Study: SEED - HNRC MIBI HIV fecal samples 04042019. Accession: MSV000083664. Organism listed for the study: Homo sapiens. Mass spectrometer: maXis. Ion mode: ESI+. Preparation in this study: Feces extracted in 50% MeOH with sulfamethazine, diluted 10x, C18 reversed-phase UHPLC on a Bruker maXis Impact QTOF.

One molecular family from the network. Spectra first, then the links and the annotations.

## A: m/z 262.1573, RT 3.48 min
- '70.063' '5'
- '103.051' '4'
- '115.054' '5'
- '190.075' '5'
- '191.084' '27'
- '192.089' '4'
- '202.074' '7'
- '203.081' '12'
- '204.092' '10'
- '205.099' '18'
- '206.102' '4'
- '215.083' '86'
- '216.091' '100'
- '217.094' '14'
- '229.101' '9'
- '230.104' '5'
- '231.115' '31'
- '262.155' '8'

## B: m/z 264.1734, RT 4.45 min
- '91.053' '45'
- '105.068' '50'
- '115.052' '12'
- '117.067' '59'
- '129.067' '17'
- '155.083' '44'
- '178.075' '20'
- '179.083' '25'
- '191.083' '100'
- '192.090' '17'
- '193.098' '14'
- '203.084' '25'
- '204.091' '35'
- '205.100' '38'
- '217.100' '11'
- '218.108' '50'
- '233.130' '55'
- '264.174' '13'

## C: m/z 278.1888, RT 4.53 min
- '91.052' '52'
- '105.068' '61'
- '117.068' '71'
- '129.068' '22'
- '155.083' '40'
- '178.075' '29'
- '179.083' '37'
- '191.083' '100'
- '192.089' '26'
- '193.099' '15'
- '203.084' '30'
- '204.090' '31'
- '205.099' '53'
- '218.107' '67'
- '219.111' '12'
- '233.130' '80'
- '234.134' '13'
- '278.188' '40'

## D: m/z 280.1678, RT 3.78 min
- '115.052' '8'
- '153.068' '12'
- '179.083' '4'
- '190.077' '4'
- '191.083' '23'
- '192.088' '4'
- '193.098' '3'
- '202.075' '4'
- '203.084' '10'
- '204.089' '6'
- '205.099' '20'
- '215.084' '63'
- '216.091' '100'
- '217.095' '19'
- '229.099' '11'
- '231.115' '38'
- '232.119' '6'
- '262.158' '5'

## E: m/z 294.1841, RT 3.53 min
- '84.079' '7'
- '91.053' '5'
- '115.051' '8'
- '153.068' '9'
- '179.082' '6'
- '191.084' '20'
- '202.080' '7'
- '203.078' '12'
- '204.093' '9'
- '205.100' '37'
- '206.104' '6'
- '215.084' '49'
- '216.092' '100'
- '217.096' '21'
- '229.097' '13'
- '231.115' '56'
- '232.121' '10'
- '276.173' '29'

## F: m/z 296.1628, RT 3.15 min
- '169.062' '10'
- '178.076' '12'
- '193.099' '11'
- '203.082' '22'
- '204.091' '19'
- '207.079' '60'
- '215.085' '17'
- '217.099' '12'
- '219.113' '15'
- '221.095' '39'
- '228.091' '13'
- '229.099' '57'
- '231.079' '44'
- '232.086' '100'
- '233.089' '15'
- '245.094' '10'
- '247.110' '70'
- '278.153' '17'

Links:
C = B +CH2 (14.015)
B = A +H2 (2.016)
D = A +H2O (18.010)
E = A +CH4O (32.027)
F = D +O (15.995)

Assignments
C: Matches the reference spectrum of Amitriptyline. Formula C20H23N, ion [M+H]+, structure CN(C)CCC=C1c2ccccc2CCc2ccccc21.
B: C19H21N, seen as [M+H]+. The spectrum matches Nortriptyline, CNCCC=C1c2ccccc2CCc2ccccc21 (MSI level 2). Alternative with the same formula: protriptyline (CNCCCC1c2ccccc2C=Cc2ccccc21). Compound class: Dibenzocycloheptenes.
A: The ion is C19H20N+. Likely class: Dibenzocycloheptenes.
D: The ion is C19H22NO+. Estimated probability 1.00.
E: C20H24NO+; most likely C20H23NO as [M+H]+. No structure assigned. Likely class: Dibenzocycloheptenes.
F: C19H22NO2+; most likely C19H21NO2 as [M+H]+. No structure assigned. Likely class: Dibenzocycloheptenes. Estimated probability 0.91.
